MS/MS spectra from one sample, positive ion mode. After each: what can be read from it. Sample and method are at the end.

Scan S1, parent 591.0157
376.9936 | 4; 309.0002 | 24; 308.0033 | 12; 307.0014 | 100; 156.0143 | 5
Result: Composition C20H18Cl2N8NaO4S2+; not identified further. Confidence 0.97. Eluted at 3.0 min.

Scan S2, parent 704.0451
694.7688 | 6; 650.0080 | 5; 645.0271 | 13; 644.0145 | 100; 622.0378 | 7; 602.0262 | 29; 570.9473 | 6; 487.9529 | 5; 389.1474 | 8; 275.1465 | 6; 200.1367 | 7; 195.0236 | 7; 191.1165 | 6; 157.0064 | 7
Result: Formula only (level 4): C19H21ClF3N3O20, [M+H]+. Eluted at 4.0 min.

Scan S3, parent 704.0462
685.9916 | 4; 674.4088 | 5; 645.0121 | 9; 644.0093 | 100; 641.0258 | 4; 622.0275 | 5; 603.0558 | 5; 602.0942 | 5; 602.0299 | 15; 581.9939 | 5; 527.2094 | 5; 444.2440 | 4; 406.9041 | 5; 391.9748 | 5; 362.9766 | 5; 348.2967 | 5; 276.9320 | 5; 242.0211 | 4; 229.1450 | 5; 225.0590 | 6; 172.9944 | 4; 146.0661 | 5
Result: Formula only (level 4): C19H21ClF3N3O20, [M+H]+. Eluted at 4.1 min.

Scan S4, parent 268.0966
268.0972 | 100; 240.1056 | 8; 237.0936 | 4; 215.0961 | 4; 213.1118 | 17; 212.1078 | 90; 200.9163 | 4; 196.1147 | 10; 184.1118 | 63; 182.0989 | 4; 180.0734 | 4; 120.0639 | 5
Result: Composition C16H14NO3+; not identified further. Confidence 0.99. Eluted at 4.8 min.

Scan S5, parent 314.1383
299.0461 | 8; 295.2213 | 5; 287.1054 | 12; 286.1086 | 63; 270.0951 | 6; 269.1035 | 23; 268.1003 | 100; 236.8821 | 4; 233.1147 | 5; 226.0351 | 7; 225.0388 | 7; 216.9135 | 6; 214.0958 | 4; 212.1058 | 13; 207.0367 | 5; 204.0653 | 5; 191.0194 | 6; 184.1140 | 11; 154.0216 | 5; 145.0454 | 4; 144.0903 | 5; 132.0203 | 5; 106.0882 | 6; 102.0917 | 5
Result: Best structure, with high confidence: Coumarin 314, CCOC(=O)c1cc2cc3c4c(c2oc1=O)CCCN4CCC3 (C18H19NO4, [M+H]+). Class: Coumarins and derivatives. Confidence 0.90. Eluted at 5.8 min.
Candidates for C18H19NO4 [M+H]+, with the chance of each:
  Coumarin 314, CCOC(=O)c1cc2cc3c4c(c2oc1=O)CCCN4CCC3 (0.90)
  other (0.10)

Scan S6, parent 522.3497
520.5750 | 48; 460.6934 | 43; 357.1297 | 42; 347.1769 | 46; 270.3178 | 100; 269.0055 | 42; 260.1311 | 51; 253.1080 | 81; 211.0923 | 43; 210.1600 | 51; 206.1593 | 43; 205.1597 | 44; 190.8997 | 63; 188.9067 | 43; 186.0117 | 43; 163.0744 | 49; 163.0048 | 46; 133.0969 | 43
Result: Unassigned. Eluted at 8.9 min.

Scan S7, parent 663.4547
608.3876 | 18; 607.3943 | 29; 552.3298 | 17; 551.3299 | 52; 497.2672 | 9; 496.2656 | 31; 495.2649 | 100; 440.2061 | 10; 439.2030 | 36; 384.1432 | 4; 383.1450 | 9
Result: Neutral formula C42H63O4P ([M+H]+); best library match Tris(2,4-di-tert-butylphenyl)phosphate, SMILES CC(C)(C)c1ccc(OP(=O)(Oc2ccc(C(C)(C)C)cc2C(C)(C)C)Oc2ccc(C(C)(C)C)cc2C(C)(C)C)c(C(C)(C)C)c1. Eluted at 10.2 min.

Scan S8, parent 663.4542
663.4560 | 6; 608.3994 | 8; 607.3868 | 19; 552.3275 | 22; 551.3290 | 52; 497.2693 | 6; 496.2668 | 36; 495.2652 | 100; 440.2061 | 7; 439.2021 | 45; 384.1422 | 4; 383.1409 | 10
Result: Neutral formula C42H63O4P ([M+H]+); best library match Tris(2,4-di-tert-butylphenyl)phosphate, SMILES CC(C)(C)c1ccc(OP(=O)(Oc2ccc(C(C)(C)C)cc2C(C)(C)C)Oc2ccc(C(C)(C)C)cc2C(C)(C)C)c(C(C)(C)C)c1. Eluted at 10.2 min.

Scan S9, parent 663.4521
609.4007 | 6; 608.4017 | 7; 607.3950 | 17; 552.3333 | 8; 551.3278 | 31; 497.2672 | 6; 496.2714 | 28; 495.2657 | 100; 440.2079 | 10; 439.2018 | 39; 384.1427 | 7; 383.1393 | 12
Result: [M+H]+ of Tris(2,4-di-tert-butylphenyl)phosphate (C42H63O4P); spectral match. CC(C)(C)c1ccc(OP(=O)(Oc2ccc(C(C)(C)C)cc2C(C)(C)C)Oc2ccc(C(C)(C)C)cc2C(C)(C)C)c(C(C)(C)C)c1 Stereochemistry is not determined. Eluted at 10.3 min.

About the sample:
Instrument: impact
Preparation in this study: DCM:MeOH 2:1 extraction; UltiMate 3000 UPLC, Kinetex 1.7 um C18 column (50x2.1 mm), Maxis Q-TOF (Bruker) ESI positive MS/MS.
Run details: material: sulfonamide standard mix; run type: standard
Dataset: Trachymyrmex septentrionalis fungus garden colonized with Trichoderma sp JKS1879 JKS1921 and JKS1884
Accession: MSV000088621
